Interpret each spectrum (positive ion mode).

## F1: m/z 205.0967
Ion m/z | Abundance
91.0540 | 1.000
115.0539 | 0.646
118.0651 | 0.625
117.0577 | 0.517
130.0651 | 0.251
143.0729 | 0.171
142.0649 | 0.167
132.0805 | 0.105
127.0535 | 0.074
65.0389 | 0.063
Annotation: Ion C11H13N2O2+, likely [M+H]+ of C11H12N2O2; structure open. (p = 0.95). Retention time: 0.7 min.
Fragment ions: 143.0729 C10H9N+•; 142.0649 C10H8N+ (CH5NO2 lost); 132.0805 C9H10N+ (C2H3NO2 lost); 130.0651 C9H8N+ (C2H5NO2 lost); 127.0535 C10H7+ (CH6N2O2 lost); 118.0651 C8H8N+ (C3H5NO2 lost); 117.0577 C8H7N+•; 115.0539 C9H7+ (C2H6N2O2 lost); 91.0540 C7H7+; 65.0389 C5H5+
Structure candidates for C11H12N2O2 [M+H]+, most likely first: 30% Tryptophan, NC(Cc1c[nH]c2ccccc12)C(=O)O; 70% none of these

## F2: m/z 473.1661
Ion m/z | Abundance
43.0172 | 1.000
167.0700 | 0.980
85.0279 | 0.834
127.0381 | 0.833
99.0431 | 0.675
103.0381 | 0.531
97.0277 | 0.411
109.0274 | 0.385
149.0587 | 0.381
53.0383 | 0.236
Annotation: Composition C21H29O12+; not identified further. (p = 0.99). Retention time: 1.4 min.
Fragment ions: 167.0700 C9H11O3+; 149.0587 C9H9O2+; 127.0381 C6H7O3+; 109.0274 C6H5O2+; 103.0381 C4H7O3+; 99.0431 C5H7O2+; 97.0277 C5H5O2+; 85.0279 C4H5O2+; 53.0383 C4H5+; 43.0172 C2H3O+

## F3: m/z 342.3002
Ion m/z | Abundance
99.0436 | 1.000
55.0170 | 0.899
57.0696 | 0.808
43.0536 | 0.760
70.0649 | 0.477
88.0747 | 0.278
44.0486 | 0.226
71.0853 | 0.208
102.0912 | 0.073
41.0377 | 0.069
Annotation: Ion C20H40NO3+, likely [M+H]+ of C20H39NO3; structure open. (p = 0.92). Retention time: 1.7 min.
Fragment ions: 102.0912 C5H12NO+; 99.0436 C5H7O2+; 88.0747 C4H10NO+; 71.0853 C5H11+; 70.0649 C4H8N+; 57.0696 C4H9+; 55.0170 C3H3O+; 44.0486 C2H6N+; 43.0536 C3H7+; 41.0377 C3H5+

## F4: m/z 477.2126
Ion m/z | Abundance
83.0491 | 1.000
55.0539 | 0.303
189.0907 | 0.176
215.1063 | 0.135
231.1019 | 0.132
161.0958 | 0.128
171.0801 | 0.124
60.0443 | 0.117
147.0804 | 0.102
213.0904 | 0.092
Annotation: Ion C25H33O9+, likely [M+H]+ of C25H32O9; structure open. (p = 0.92). Retention time: 2.4 min.
Fragment ions: 231.1019 C14H15O3+; 215.1063 C14H15O2+; 213.0904 C14H13O2+; 189.0907 C12H13O2+; 171.0801 C12H11O+; 161.0958 C11H13O+; 147.0804 C10H11O+; 83.0491 C5H7O+; 55.0539 C4H7+

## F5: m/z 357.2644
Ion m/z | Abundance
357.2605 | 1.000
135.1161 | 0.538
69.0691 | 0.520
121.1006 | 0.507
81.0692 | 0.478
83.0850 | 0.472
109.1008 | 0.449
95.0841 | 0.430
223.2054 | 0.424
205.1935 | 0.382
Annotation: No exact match. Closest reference: MG 16:1 ([M+H-H2O]+ 311.2581), shifted by +46.0055 (+CH2O2). That gives C20H37O5+. Treat the relationship as a lead only. Retention time: 2.9 min.
Fragment ions: 357.2605 C20H37O5+ precursor; 135.1161 C10H15+; 121.1006 C9H13+; 109.1008 C8H13+; 95.0841 C7H11+; 83.0850 C6H11+; 81.0692 C6H9+; 69.0691 C5H9+

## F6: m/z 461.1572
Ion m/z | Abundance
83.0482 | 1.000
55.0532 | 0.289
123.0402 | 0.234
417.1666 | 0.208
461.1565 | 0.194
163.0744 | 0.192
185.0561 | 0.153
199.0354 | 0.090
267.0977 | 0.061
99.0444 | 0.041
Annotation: Ion C25H26NaO7+, likely [M+Na]+ of C25H26O7; structure open. (p = 0.95). Retention time: 3.2 min.
Fragment ions: 461.1565 C25H26NaO7+ precursor; 417.1666 C24H26NaO5+ (CO2 lost); 267.0977 C15H16NaO3+; 199.0354 C10H8NaO3+; 185.0561 C10H10NaO2+; 163.0744 C10H11O2+; 123.0402 C5H8NaO2+; 99.0444 C5H7O2+; 83.0482 C5H7O+; 55.0532 C4H7+

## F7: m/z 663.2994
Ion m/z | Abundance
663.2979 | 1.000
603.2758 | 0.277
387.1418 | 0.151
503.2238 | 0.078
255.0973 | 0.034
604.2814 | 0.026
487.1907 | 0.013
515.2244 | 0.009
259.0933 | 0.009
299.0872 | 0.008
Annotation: Ion C32H48NaO13+, likely [M+Na]+ of C32H48O13; structure open. (p = 0.93). Retention time: 3.3 min.
Fragment ions: 663.2979 C32H48NaO13+ precursor; 603.2758 C30H44NaO11+ (C2H4O2 lost); 487.1907 C24H32NaO9+; 255.0973 C14H16NaO3+

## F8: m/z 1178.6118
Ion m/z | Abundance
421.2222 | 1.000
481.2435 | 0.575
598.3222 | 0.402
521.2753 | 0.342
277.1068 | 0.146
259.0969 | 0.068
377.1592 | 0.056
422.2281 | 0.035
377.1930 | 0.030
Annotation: Ion C60H92NO22+, likely [2M+NH4]+ of C30H44O11; structure open. This ion alone may not settle the call. (p = 0.92). Retention time: 3.4 min.
Fragment ions: 481.2435 C25H37O9+; 421.2222 C23H33O7+; 377.1592 C20H25O7+; 277.1068 C15H17O5+; 259.0969 C15H15O4+

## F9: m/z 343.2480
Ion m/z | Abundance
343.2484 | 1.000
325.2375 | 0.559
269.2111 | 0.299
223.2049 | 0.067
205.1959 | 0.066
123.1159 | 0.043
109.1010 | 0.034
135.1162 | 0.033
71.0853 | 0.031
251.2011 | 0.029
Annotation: Composition C19H35O5+; not identified further. (p = 0.97). Retention time: 3.7 min.
Fragment ions: 343.2484 C19H35O5+ precursor; 325.2375 C19H33O4+ (H2O lost); 269.2111 C16H29O3+ (C3H6O2 lost); 251.2011 C16H27O2+ (C3H8O3 lost); 223.2049 C15H27O+; 205.1959 C15H25+; 135.1162 C10H15+; 123.1159 C9H15+; 109.1010 C8H13+; 71.0853 C5H11+

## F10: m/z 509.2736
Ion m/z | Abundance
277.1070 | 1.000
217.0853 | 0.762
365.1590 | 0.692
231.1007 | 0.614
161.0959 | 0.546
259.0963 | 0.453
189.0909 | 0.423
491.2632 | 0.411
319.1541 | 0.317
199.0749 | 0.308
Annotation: Composition C27H41O9+; not identified further. May be an in-source fragment. (p = 1.00). Retention time: 4.0 min.
Fragment ions: 491.2632 C27H39O8+ (H2O lost); 365.1590 C19H25O7+; 319.1541 C18H23O5+; 277.1070 C15H17O5+; 259.0963 C15H15O4+; 231.1007 C14H15O3+; 217.0853 C13H13O3+; 199.0749 C13H11O2+; 189.0909 C12H13O2+; 161.0959 C11H13O+

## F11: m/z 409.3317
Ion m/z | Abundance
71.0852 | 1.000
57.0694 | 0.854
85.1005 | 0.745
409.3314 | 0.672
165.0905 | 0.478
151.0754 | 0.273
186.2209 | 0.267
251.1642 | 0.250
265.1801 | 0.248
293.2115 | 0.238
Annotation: Ion formula probably C25H45O4+. (p = 0.58). Retention time: 5.5 min.
Fragment ions: 409.3314 C25H45O4+ precursor; 293.2115 C18H29O3+; 265.1801 C16H25O3+; 251.1642 C15H23O3+; 165.0905 C10H13O2+; 151.0754 C9H11O2+; 85.1005 C6H13+; 71.0852 C5H11+; 57.0694 C4H9+

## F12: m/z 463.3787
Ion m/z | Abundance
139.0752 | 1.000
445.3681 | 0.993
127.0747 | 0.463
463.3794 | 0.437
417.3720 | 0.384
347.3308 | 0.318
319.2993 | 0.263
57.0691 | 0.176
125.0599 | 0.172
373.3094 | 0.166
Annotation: Ion formula probably C29H51O4+. (p = 0.58). Retention time: 6.3 min.
Fragment ions: 463.3794 C29H51O4+ precursor; 445.3681 C29H49O3+ (H2O lost); 417.3720 C28H49O2+ (CH2O2 lost); 373.3094 C25H41O2+ (C4H10O2 lost); 347.3308 C24H43O+; 319.2993 C22H39O+; 139.0752 C8H11O2+; 127.0747 C7H11O2+; 125.0599 C7H9O2+; 57.0691 C4H9+

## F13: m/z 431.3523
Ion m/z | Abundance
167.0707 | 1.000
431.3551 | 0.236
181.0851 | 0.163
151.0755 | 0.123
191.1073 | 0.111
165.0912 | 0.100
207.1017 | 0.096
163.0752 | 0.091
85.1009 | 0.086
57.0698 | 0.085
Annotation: Ion formula probably C28H47O3+. (p = 0.86). Retention time: 7.0 min.
Fragment ions: 431.3551 C28H47O3+ precursor; 207.1017 C12H15O3+; 191.1073 C12H15O2+; 181.0851 C10H13O3+; 167.0707 C9H11O3+; 165.0912 C10H13O2+; 163.0752 C10H11O2+; 151.0755 C9H11O2+; 85.1009 C6H13+; 57.0698 C4H9+

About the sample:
Species: Thapsia garganica
Preparation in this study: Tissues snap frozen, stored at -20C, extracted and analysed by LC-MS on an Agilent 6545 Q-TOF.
Study: Thapsia Chemical Defense
Accession: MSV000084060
